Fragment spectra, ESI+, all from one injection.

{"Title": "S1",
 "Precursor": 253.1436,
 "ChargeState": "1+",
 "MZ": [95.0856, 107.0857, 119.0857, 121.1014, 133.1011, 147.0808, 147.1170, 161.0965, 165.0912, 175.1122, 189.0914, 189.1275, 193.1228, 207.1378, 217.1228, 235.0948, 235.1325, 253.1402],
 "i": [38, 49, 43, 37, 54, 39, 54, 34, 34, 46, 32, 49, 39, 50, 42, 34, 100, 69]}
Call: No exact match. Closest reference: artemisinin, CC1CCC2C(C)C(=O)OC3OC4(C)CCC1C32OO4 ([M+H-H2O]+ 265.1434), shifted by -12.0000 (-C). 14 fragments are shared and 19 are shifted. That gives C14H21O4+. The formula is firmer than the structure. RT = 852 s

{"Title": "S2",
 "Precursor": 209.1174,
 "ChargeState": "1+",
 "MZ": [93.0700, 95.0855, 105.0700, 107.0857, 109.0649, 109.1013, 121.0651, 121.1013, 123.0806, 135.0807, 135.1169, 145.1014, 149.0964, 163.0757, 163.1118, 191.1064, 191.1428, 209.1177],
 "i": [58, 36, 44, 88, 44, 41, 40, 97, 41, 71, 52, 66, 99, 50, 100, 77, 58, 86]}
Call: The ion is C12H17O3+. (p = 0.99). RT = 852 s

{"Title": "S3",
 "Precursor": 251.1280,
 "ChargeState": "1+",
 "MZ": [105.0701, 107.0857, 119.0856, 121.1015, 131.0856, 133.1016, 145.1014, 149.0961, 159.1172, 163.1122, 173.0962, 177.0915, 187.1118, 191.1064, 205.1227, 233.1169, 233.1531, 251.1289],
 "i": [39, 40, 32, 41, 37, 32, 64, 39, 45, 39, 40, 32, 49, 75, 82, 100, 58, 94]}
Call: C14H19O4+; most likely C14H18O4 as [M+H]+. No structure assigned. (p = 0.84). RT = 885 s

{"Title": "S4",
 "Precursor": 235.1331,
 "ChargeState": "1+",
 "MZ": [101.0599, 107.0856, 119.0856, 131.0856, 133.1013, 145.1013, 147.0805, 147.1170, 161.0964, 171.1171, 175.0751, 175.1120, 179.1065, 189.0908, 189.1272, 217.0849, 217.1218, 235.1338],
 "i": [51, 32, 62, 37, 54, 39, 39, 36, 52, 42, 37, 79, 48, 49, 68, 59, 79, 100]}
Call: The ion is C14H19O3+. (p = 1.00). RT = 885 s

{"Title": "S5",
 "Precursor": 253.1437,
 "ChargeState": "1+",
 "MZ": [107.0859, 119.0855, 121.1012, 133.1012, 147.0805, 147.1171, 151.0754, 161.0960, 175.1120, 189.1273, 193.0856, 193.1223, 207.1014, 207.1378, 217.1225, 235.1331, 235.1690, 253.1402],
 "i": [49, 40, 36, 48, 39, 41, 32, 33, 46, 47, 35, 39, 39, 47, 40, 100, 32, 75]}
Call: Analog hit: artemisinin | CC1CCC2C(C)C(=O)OC3OC4(C)CCC1C32OO4 | [M+H-H2O]+ | delta -12.0000 | -C. (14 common, 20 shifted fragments) That gives C14H21O4+. The link is tentative. RT = 890 s

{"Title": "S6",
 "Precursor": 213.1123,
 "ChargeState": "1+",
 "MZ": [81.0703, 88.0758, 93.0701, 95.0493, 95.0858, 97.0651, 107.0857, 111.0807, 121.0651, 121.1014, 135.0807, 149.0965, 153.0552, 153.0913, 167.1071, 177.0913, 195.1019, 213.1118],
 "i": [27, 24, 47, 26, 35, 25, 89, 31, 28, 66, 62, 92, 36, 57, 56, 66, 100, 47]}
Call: The ion is C11H17O4+. (p = 1.00). RT = 891 s

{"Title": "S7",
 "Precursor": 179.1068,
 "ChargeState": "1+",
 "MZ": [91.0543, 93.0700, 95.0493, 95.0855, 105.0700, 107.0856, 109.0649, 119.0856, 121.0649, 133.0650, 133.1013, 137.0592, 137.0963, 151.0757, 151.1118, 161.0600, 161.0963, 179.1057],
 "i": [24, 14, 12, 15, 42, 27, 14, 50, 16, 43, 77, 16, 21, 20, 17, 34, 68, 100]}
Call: The ion is C11H15O2+. (p = 1.00). RT = 896 s

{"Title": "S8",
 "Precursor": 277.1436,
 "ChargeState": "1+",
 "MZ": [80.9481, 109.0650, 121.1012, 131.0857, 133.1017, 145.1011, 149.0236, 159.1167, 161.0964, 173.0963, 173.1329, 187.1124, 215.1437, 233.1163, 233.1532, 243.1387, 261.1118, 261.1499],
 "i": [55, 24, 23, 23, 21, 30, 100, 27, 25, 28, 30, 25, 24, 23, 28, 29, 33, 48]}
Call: The ion is C16H21O4+. (p = 0.99). RT = 897 s

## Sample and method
Source given for the study: environmental samples
Instrument: Q Exactive
Preparation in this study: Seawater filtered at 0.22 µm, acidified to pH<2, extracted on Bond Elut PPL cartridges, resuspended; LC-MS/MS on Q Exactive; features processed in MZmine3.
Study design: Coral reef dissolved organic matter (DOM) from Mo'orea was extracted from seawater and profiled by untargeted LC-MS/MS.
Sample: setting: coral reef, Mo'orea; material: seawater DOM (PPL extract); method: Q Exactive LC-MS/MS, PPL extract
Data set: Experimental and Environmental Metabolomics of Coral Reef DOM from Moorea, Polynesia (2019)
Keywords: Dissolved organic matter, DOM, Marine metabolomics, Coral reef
